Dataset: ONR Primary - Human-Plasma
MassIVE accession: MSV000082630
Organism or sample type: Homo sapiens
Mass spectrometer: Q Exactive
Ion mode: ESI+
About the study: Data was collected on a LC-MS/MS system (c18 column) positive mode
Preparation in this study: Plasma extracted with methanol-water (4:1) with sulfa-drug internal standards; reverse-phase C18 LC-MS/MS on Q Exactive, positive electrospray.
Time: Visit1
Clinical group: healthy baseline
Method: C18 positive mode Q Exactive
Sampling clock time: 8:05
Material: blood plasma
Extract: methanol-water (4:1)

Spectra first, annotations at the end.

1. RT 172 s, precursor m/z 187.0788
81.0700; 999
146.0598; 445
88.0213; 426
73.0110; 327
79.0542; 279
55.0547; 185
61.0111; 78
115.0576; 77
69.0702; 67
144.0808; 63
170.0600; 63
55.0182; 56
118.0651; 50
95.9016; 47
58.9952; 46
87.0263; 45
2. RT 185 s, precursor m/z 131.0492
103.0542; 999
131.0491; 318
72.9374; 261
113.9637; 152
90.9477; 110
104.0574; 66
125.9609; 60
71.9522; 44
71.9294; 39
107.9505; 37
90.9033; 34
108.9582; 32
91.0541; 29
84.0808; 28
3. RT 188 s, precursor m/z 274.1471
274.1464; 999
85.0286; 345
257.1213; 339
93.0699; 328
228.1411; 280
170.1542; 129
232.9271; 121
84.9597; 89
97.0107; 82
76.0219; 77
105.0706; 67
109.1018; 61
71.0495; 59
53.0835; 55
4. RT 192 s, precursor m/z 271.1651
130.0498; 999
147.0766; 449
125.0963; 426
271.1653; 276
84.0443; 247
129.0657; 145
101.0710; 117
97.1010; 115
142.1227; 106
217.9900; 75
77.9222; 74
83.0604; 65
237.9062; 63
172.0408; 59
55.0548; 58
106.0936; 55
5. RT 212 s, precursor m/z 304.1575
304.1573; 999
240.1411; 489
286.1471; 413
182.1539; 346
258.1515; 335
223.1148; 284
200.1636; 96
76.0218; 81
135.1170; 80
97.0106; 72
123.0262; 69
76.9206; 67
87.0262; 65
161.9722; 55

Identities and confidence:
1 (187.0788): The ion is C9H15O2S+. This ion alone may not settle the call.
Annotated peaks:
55.0182 C3H3O+
55.0547 C4H7+
58.9952 C2H3S+
61.0111 C2H5S+
69.0702 C5H9+
73.0110 C3H5S+
79.0542 C6H7+
81.0700 C6H9+
87.0263 C4H7S+
115.0576 C6H11S+ (C3H4O2 lost)
2 (131.0492): The ion is C9H7O+.
Chance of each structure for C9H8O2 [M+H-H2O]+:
Cinnamic acid, O=C(O)C=Cc1ccccc1 (0.14)
not listed (0.86)
Annotated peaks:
103.0542 C8H7+ (CO lost)
131.0491 precursor
3 (274.1471): The ion is C13H24NO3S+.
Annotated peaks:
71.0495 C4H7O+
76.0219 C2H6NS+
85.0286 C4H5O2+
93.0699 C7H9+
97.0107 C5H5S+
105.0706 C8H9+
109.1018 C8H13+
170.1542 C10H20NO+
228.1411 C12H22NOS+ (CH2O2 lost)
257.1213 C13H21O3S+ (NH3 lost)
274.1464 precursor
4 (271.1651): Ion C13H23N2O4+, likely [M+H]+ of C13H22N2O4; structure open. Likely class: Carboxylic acids and derivatives.
Annotated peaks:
55.0548 C4H7+
83.0604 C4H7N2+
84.0443 C4H6NO+
97.1010 C7H13+
101.0710 C4H9N2O+
125.0963 C8H13O+
129.0657 C5H9N2O2+
130.0498 C5H8NO3+
142.1227 C8H16NO+
147.0766 C5H11N2O3+
271.1653 precursor
5 (304.1575): Best ion formula, uncertain: C14H26NO4S+. Confidence 0.78.
Chance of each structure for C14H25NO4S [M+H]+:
O=C(O)CCCCCCCCCC1NC(C(=O)O)CS1 (in silico) (0.18)
not listed (0.82)
Annotated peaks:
76.0218 C2H6NS+
87.0262 C4H7S+
97.0106 C5H5S+
123.0262 C7H7S+
135.1170 C10H15+
182.1539 C11H20NO+
200.1636 C11H22NO2+
223.1148 C13H19OS+ (CH7NO3 lost)
240.1411 C13H22NOS+ (CH2O2 + H2O lost)
258.1515 C13H24NO2S+ (CH2O2 lost)
286.1471 C14H24NO3S+ (H2O lost)
304.1573 precursor
